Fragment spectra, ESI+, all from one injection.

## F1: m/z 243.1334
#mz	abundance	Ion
80.0490	22	C5H6N+
82.0650	18	C5H8N+
83.0488	9	C5H7O+
84.0806	21	C5H10N+
94.0654	11	C6H8N+
95.0594	8	C5H7N2+
97.0768	11
98.0609	7
108.0776	8
110.0708	18
120.0812	10	C8H10N+
126.0556	9
129.1024	13	C6H13N2O+
136.0752	13	C8H10NO+
141.0643	22
141.1016	18	C7H13N2O+
143.0803	10	C6H11N2O2+
149.1065	9	C9H13N2+ (C2H6O4 lost)
150.0929	8
154.0866	12	C8H12NO2+ (C3H7NO2 lost)
179.1158	8
180.1003	24	C10H14NO2+ (CH5NO2 lost)
197.1278	66	C10H17N2O2+ (CH2O2 lost)
224.0943	11
225.1246	12
225.1579	10
241.1185	14
243.1337	100	C11H19N2O4+ (precursor)
Annotation?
Composition C11H19N2O4+; not identified further. Retention 3.3 min.

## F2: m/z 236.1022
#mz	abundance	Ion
84.0807	21	C5H10N+
95.0600	13	C5H7N2+
107.0477	22	C5H5N3+•
108.0446	9	C6H6NO+
110.0678	11
120.0793	12
130.0632	16
136.0588	9
137.0702	6	C7H9N2O+ (C4H5NO2 lost)
137.1072	22	C8H13N2+ (C3HNO3 lost)
144.0783	6
145.0733	9
146.0587	7	C9H8NO+ (C2H6N2O2 lost)
147.0447	6
148.0801	10
149.0586	23	C9H9O2+ (C2H5N3O lost)
150.0669	38	C9H10O2+•
151.0689	9
158.0602	9	C10H8NO+ (CH6N2O2 lost)
162.0650	21	C8H8N3O+ (C3H6O2 lost)
162.0922	7
173.0770	7
176.0439	11	C8H6N3O2+ (C3H8O lost)
190.0973	10	C10H12N3O+ (CH2O2 lost)
200.0802	16	C11H10N3O+ (2 H2O lost)
218.0591	6
218.0922	100	C11H12N3O2+ (H2O lost)
219.0950	16
Best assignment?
C11H14N3O3+; most likely C11H13N3O3 as [M+H]+. No structure assigned. Class: Carboxylic acids and derivatives. Retention 3.4 min.
Chance of each structure for C11H13N3O3 [M+H]+: O=C(O)CCCNc1nc2ccc(O)cc2[nH]1 (in silico) 0.18; something else 0.82

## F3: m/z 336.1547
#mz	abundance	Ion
70.0660	9
84.0803	21	C5H10N+
110.0699	11	C5H8N3+
120.0804	10	C8H10N+
129.1015	19	C6H13N2O+
130.0854	12	C6H12NO2+
136.0735	14
146.0680	12
148.0872	11	C8H10N3+
156.0753	9	C6H10N3O2+
176.0802	14	C9H10N3O+
213.0984	9
230.1294	39	C15H18O2+•
238.1186	9	C11H16N3O3+ (C5H6O2 lost)
240.1113	16	C14H14N3O+ (C2H8O4 lost)
246.1235	67	C13H16N3O2+ (C3H6O3 lost)
254.1287	12	C15H16N3O+ (CH6O4 lost)
258.1226	82	C14H16N3O2+ (C2H6O3 lost)
259.1256	14
260.1368	11
272.1396	22	C15H18N3O2+ (CH2O2 + H2O lost)
276.1337	100	C14H18N3O3+ (C2H4O2 lost)
277.1379	20
282.1251	11
288.1333	10	C15H18N3O3+ (CH4O2 lost)
300.1333	28	C16H18N3O3+ (2 H2O lost)
318.1447	33	C16H20N3O4+ (H2O lost)
336.1517	18	C16H22N3O5+ (precursor)
Which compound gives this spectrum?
C16H22N3O5+; most likely C16H21N3O5 as [M+H]+. No structure assigned. Retention 3.5 min.

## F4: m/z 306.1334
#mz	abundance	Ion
70.0690	6
83.0485	7	C5H7O+
84.0806	26	C5H10N+
86.0957	6	C5H12N+
100.0744	9	C5H10NO+
101.0604	12
110.0685	12
112.0776	6
120.0808	15	C8H10N+
122.0234	22	C6H4NO2+
122.0726	8
129.1039	14
130.0838	7
144.0815	6
146.0596	11	C9H8NO+
159.0912	8
160.0762	9
185.0666	9
187.0867	8
188.0696	100	C11H10NO2+
189.0732	12
205.0952	6
206.0800	48	C11H12NO3+
207.0822	9
208.0983	6
288.1253	12
304.1551	6
306.1331	56	C16H20NO5+ (precursor)
What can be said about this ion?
Composition C16H20NO5+; not identified further. Retention 3.5 min.

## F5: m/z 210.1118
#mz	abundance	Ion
92.0488	2
96.0446	6	C5H6NO+
106.0641	3
107.0487	3
110.0593	2
116.0488	14	C8H6N+ (C3H10O3 lost)
134.0587	16	C8H8NO+ (C3H8O2 lost)
135.0625	3
144.0437	29	C9H6NO+ (C2H10O2 lost)
147.0920	3
148.0393	4
162.0547	100	C9H8NO2+ (C2H8O lost)
163.0583	12
210.1121	4	C11H16NO3+ (precursor)
What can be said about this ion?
Composition C11H16NO3+; not identified further. Retention 3.5 min.

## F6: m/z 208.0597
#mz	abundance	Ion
96.0437	3
116.0488	11
134.0595	17	C8H8NO+ (C2H2O3 lost)
144.0437	23	C9H6NO+ (CH2O2 + H2O lost)
148.0380	4	C8H6NO2+ (C2H4O2 lost)
162.0545	100	C9H8NO2+ (CH2O2 lost)
163.0565	7
Annotation?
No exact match. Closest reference: 2-oxo-1,2,3,4-tetrahydroquinoline-4-carboxylic acid, O=C1CC(C(=O)O)c2ccccc2N1 ([M+H]+ 192.0655), shifted by +15.9949 (+O). Formula C10H9NO4, [M+H]+. Likely change: an extra oxygen (hydroxylated or oxidized form). The link is tentative. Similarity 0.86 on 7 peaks. Retention 3.6 min.

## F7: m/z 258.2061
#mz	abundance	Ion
70.0661	4
81.0705	4	C6H9+
84.0807	2	C5H10N+
91.0530	2
95.0856	5
96.0819	2
109.1015	2
119.0827	2
123.1168	3
140.1064	2
144.0813	3
156.0816	4
222.1843	47	C14H24NO+ (2 H2O lost)
223.1879	4
240.1951	100	C14H26NO2+ (H2O lost)
241.1983	14
258.2063	41	C14H28NO3+ (precursor)
Annotation?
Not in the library, but it fragments like swainsonine (OC1CN2CCCC(O)C2C1O) offset by +84.0939 = +C6H12. Ion C14H28NO3+, neutral C14H27NO3. The formula is firmer than the structure. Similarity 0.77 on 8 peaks. Retention 4.0 min.

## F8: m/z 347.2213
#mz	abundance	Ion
85.0644	41	C5H9O+
114.0658	68
119.0832	35
131.0856	49	C10H11+
133.1002	41	C10H13+
143.0845	50	C11H11+
145.1006	81	C11H13+
147.1171	40	C11H15+
157.1005	68	C12H13+
159.1154	56	C12H15+
169.0997	58	C13H13+
171.1162	86	C13H15+
183.1158	54	C14H15+
185.1309	46	C14H17+
187.1454	37
197.1339	44
199.1479	69	C15H19+
225.1637	57	C17H21+
227.1785	63	C17H23+
241.1608	37
243.1749	51	C17H23O+
249.1226	61
251.1801	45
269.1903	100	C19H25O+ (C2H6O3 lost)
285.1850	57	C19H25O2+ (C2H6O2 lost)
287.2009	81	C19H27O2+ (C2H4O2 lost)
311.2008	56	C21H27O2+ (2 H2O lost)
329.2129	47
What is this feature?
C21H31O4+; most likely C21H30O4 as [M+H]+. No structure assigned. Retention 4.0 min.

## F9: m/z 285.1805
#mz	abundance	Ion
80.0483	3	C5H6N+
82.0652	3	C5H8N+
84.0803	4	C5H10N+
98.0967	3	C6H12N+
100.0763	3	C5H10NO+
101.0606	4
108.0805	5	C7H10N+
110.0968	3	C7H12N+
112.1109	7	C7H14N+
122.0953	17	C8H12N+
124.1106	3
136.0759	9	C8H10NO+
138.0904	6	C8H12NO+
139.1238	3
152.0686	3
154.0840	7
156.1001	3
171.1117	7	C8H15N2O2+
184.0978	3
185.0965	3	C13H13O+
185.1306	3
222.1484	6	C13H20NO2+ (CH5NO2 lost)
237.1589	3	C13H21N2O2+ (CH4O2 lost)
239.1752	60	C13H23N2O2+ (CH2O2 lost)
240.1793	10
283.1653	6
283.1999	3
285.1806	100	C14H25N2O4+ (precursor)
Best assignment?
C14H25N2O4+; most likely C14H24N2O4 as [M+H]+. No structure assigned. Retention 4.0 min.
Chance of each structure for C14H24N2O4 [M+H]+: CC(C)CC(N=CC=NC(CC(C)C)C(=O)O)C(=O)O 0.20; CC(C)C(N=CCCC=NC(C(=O)O)C(C)C)C(=O)O (in silico) 0.05; something else 0.75

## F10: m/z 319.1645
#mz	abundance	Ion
84.0806	3	C5H10N+
86.0962	6	C5H12N+
91.0550	6
94.0659	5
101.0601	5	C5H9O2+
108.0825	4
120.0812	7	C8H10N+
129.0677	7
132.0821	4
136.0750	8	C8H10NO+
144.0809	4	C10H10N+
146.0598	8	C9H8NO+
146.0939	9
154.0857	6	C8H12NO2+
156.0800	30	C11H10N+
157.0816	5
158.0958	5	C11H12N+
159.0912	7	C10H11N2+
171.1096	3
182.1050	12	C9H14N2O2+•
188.0698	7	C11H10NO2+
204.1398	7
243.1446	4
256.1320	4	C16H18NO2+ (CH5NO2 lost)
273.1584	30	C16H21N2O2+ (CH2O2 lost)
274.1608	9
317.1500	7
319.1650	100	C17H23N2O4+ (precursor)
Identity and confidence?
C17H23N2O4+; most likely C17H22N2O4 as [M+H]+. No structure assigned. Retention 4.1 min.

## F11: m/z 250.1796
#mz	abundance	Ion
93.0603	7
110.0725	7
133.0944	5
148.1106	11	C10H14N+
150.1280	100	C10H16N+
151.1288	10
248.1646	6
250.1801	27	C15H24NO2+ (precursor)
Identity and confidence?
Composition C15H24NO2+; not identified further. Retention 4.2 min.

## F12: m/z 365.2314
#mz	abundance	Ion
105.0697	14	C8H9+
107.0852	14	C8H11+
131.0848	17	C10H11+
133.1010	16	C10H13+
135.1157	16	C10H15+
143.0855	13	C11H11+
145.1008	28	C11H13+
147.1155	16	C11H15+
157.1002	17	C12H13+
159.1163	24	C12H15+
169.0996	15	C13H13+
171.1156	13	C13H15+
173.1294	13
183.1166	14	C14H15+
203.1044	14
239.1787	25	C18H23+
251.1784	24	C19H23+
252.1858	13	C19H24+•
257.1905	17	C18H25O+
265.1940	21	C20H25+
281.1881	13	C20H25O+ (CH8O4 lost)
283.2049	17	C20H27O+ (CH6O4 lost)
293.1901	20	C21H25O+ (H8O4 lost)
299.1996	14	C20H27O2+ (CH6O3 lost)
311.2002	100	C21H27O2+ (3 H2O lost)
312.2034	17
329.2099	25	C21H29O3+ (2 H2O lost)
365.2303	14	C21H33O5+ (precursor)
What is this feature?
C21H33O5+; most likely C21H32O5 as [M+H]+. No structure assigned. Retention 4.2 min.
Chance of each structure for C21H32O5 [M+H]+: 3a,11b,21-Trihydroxy-20-oxo-5b-pregnan-18-al, CC12CCC(O)CC1CCC1C2C(O)CC2(C=O)C(C(=O)CO)CCC12 0.27; Tetrahydrocortisone, CC12CCC(O)CC1CCC1C2C(=O)CC2(C)C1CCC2(O)C(=O)CO 0.16; Tetrahydroaldosterone, CC12CCC(O)CC1CCC1C2C2CC3(C(O)O2)C(C(=O)CO)CCC13 0.05; something else 0.52

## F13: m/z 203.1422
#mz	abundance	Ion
93.0691	4	C7H9+
103.0525	5
119.0847	100	C9H11+ (C5H8O lost)
120.0890	4
129.0679	20
130.0755	5
143.0840	6
144.0923	25	C11H12+•
157.0992	6
159.0909	5
159.1154	43	C12H15+ (C2H4O lost)
174.0904	14
What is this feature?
Composition C14H19O+; not identified further. Retention 4.2 min.

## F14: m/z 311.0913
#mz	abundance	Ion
95.0471	7
107.0482	16	C7H7O+
109.0635	6	C7H9O+
110.0690	11
120.0820	7
122.0582	6
126.0909	6
145.0653	16
148.0759	6
155.0548	10
166.0860	11
180.1010	11
181.1048	8
191.0831	9
194.0298	8
209.1032	7
211.0779	10
219.0786	10	C16H11O+ (C2H4O4 lost)
221.0906	7
237.0910	11	C16H13O2+ (C2H2O3 lost)
247.0750	100	C17H11O2+ (CH2O2 + H2O lost)
248.0767	17
248.1723	7
249.0905	7	C17H13O2+ (CH2O3 lost)
265.0830	29
265.1510	6
309.1516	8
309.2158	10
Identity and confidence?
Composition C18H15O5+; not identified further. Retention 4.3 min.

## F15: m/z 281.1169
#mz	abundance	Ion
91.0542	6	C7H7+
105.0700	7	C8H9+
107.0490	100	C7H7O+
108.0506	6
115.0549	5
120.0791	5
121.0279	6	C7H5O2+
131.0487	10	C9H7O+
131.0809	5
133.0642	15	C9H9O+
133.1019	5
145.0644	45	C10H9O+
157.0664	7
159.0806	9	C11H11O+
161.0592	68	C10H9O2+
162.0610	6
166.0839	6
184.1136	10
187.0741	11	C12H11O2+ (C6H6O lost)
188.0767	6
221.0946	7	C16H13O+ (C2H4O2 lost)
235.1105	7	C17H15O+ (CH2O2 lost)
239.1047	22	C16H15O2+ (C2H2O lost)
245.0961	5	C18H13O+ (2 H2O lost)
253.1202	6	C17H17O2+ (CO lost)
263.1065	17	C18H15O2+ (H2O lost)
279.2068	8
281.1170	20	C18H17O3+ (precursor)
Best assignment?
Composition C18H17O3+; not identified further. Retention 4.4 min.

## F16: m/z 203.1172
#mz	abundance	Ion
91.0535	3	C7H7+
107.0481	4
115.0529	6	C9H7+ (C3H8N2O lost)
117.0686	12	C9H9+ (C3H6N2O lost)
127.0526	3
129.0217	2
143.0706	12
144.0799	100	C10H10N+ from *CCc1c[nH]c2ccccc12
145.0829	7
155.0601	4	C10H7N2+ (C2H8O lost)
161.0907	2
166.0777	2
What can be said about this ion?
[M+H]+ of N-Acetyltryptamine (C12H14N2O); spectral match. CC(=O)NCCc1c[nH]c2ccccc12. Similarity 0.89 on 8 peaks. Retention 4.5 min.

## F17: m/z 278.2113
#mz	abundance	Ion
83.0489	3
101.0598	6	C5H9O2+
120.0821	3
121.0885	3
137.0433	6
150.1275	3
178.1228	3
178.1582	100	C12H20N+
179.1604	13
217.1799	3
278.2121	52	C17H28NO2+ (precursor)
Identity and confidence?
Composition C17H28NO2+; not identified further. Retention 4.6 min.

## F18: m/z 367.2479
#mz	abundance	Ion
105.0699	24	C8H9+
107.0856	20	C8H11+
119.0853	32	C9H11+
121.1003	29	C9H13+
131.0850	33	C10H11+
133.1005	25	C10H13+
135.1160	17	C10H15+
143.0853	18	C11H11+
145.1007	100	C11H13+
147.1158	33	C11H15+
149.1322	16	C11H17+
157.1004	19	C12H13+
159.1170	28	C12H15+
163.1114	35	C11H15O+
171.1153	33	C13H15+
183.1138	20
185.1321	22	C14H17+
187.1477	18	C14H19+
197.1342	26
211.1471	26
213.1641	33
227.1786	22
253.1942	33	C19H25+
255.1736	19	C18H23O+
271.2055	38	C19H27O+ (C2H8O4 lost)
273.1835	44	C18H25O2+ (C3H10O3 lost)
295.2067	28
313.2178	40
Identity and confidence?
C21H35O5+; most likely C21H34O5 as [M+H]+. No structure assigned. Class: Steroids and steroid derivatives. Retention 4.8 min.
Chance of each structure for C21H34O5 [M+H]+: CC12CCC(O)CC1CCC1C2C(O)CC2(C)C1CCC2(O)C(=O)CO 0.28; CC(=O)C1C(O)CC2C3CC(O)C4(O)CC(O)CCC4(C)C3CCC21C 0.04; CC(=O)C1(O)C(O)CC2C3CC(O)C4CC(O)CCC4(C)C3CCC21C (in silico) 0.03; something else 0.65

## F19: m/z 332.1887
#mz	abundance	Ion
79.0539	15	C6H7+
81.0698	36	C6H9+
91.0542	19	C7H7+
93.0695	38	C7H9+
95.0847	49	C7H11+
107.0490	16	C7H7O+
107.0844	34	C8H11+
109.1005	19	C8H13+
119.0854	17	C9H11+
121.0644	31	C8H9O+
131.0853	34	C10H11+
133.1007	16	C10H13+
135.0796	52	C9H11O+
135.1165	20	C10H15+
145.1008	19	C11H13+
147.1160	32	C11H15+
149.1310	71	C11H17+
157.1006	25	C12H13+
159.1167	36	C12H15+
173.1318	100	C13H17+
183.1168	27	C14H15+
191.1431	59	C13H19O+
195.1380	18	C12H19O2+
201.1278	58	C14H17O+
209.1534	41	C13H21O2+
219.1376	73	C14H19O2+
237.1484	28	C14H21O3+ (C2H9NOS lost)
255.1601	25
Which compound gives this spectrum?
Composition C16H30NO4S+; not identified further. Retention 4.8 min.

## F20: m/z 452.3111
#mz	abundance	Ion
83.0605	2	C4H7N2+
93.0419	1
95.0602	3	C5H7N2+
105.0693	1
110.0707	41	C5H8N3+
111.0732	4
112.0869	3	C5H10N3+
140.0696	6	C7H10NO2+
141.0738	2
145.0997	1
147.1169	1
149.1356	1
156.0764	37	C6H10N3O2+
157.0788	3
159.1165	2	C12H15+
180.1004	1
391.2953	1
404.2944	6
405.2919	2
406.3064	23	C23H40N3O3+ (CH2O2 lost)
407.3079	6
408.3174	4
409.3250	2
432.2844	2
435.2874	2
449.3101	1
450.2947	15
452.3126	100	C24H42N3O5+ (precursor)
What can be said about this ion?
C24H42N3O5+; most likely C24H41N3O5 as [M+H]+. No structure assigned. Class: Carboxylic acids and derivatives. Retention 5.0 min.
Chance of each structure for C24H41N3O5 [M+H]+: O=C(O)CCCCCCCCCCCCCCCCC(=O)NC(Cc1cnc[nH]1)C(=O)O (in silico) 0.12; O=C(CCCCCCCC1OC1CCCCCCCCO)NC(Cc1cnc[nH]1)C(=O)O (in silico) 0.04; something else 0.84

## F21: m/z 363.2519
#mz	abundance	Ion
93.0691	18	C7H9+
105.0699	16	C8H9+
119.0837	17
121.0998	30	C9H13+
131.0850	15	C10H11+
133.0994	20
145.1005	30	C11H13+
147.1148	32
159.1168	66	C12H15+
161.1318	35	C12H17+
173.1326	31	C13H17+
180.1008	26
185.1313	30	C14H17+
199.1457	23
211.1478	13
213.1630	18	C16H21+
225.1634	12
253.1951	96	C19H25+
254.1998	32
263.1620	12	C16H23O3+
271.2068	22
281.2275	13
285.1864	12
299.2385	13
309.2212	15	C22H29O+ (3 H2O lost)
327.2299	100	C22H31O2+ (2 H2O lost)
328.2351	27
345.2423	12	C22H33O3+ (H2O lost)
Best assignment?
C22H35O4+; most likely C22H34O4 as [M+H]+. No structure assigned. Retention 5.1 min.
Chance of each structure: Dinorhyocholic acid, CC(C(=O)O)C1CCC2C3C(O)C(O)C4CC(O)CCC4(C)C3CCC12C as [M+H-H2O]+ 0.12; CC1C(=O)OC2CC3C4CCC5CC(O)C(O)CC5(C)C4CCC3(C)C21 as [M+H]+ 0.09; CC(C(=O)O)C1CCC2C3CCC4CC(O)CCC4(C)C3C(=O)CC12C as [M+H]+ 0.08; Dinoravicholic acid, CC(C(=O)O)C1C(O)CC2C3C(O)CC4CC(O)CCC4(C)C3CCC21C as [M+H-H2O]+ 0.07; something else 0.64

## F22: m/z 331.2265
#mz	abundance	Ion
93.0691	44	C7H9+
95.0851	43	C7H11+
105.0683	52
107.0845	69	C8H11+
109.1012	35	C8H13+
119.0845	62	C9H11+
121.1001	43	C9H13+
131.0862	36
133.0990	40
135.1161	60	C10H15+
145.1011	88	C11H13+
147.1159	100	C11H15+
157.1020	47
159.1166	90	C12H15+
161.1319	30
171.1169	55	C13H15+
173.1327	72	C13H17+
187.1455	42
189.1295	48
199.1482	37	C15H19+
253.1972	43
255.2087	36	C19H27+ (C2H4O3 lost)
267.2097	41
271.2063	44	C19H27O+ (C2H4O2 lost)
285.2188	36
297.2190	62
315.2290	33
329.1810	64
What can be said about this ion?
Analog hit: Alfaxalone | CC(=O)C1CCC2C3CCC4CC(O)CCC4(C)C3C(=O)CC12C | [M+H]+ | delta -2.0157 | -H2. Likely C21H30O3, observed as [M+H]+. The scaffold is a hypothesis. Retention 5.2 min.

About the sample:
Sample origin: Rattus norvegicus
Mass spectrometer: impact
Material: cecal content
Method: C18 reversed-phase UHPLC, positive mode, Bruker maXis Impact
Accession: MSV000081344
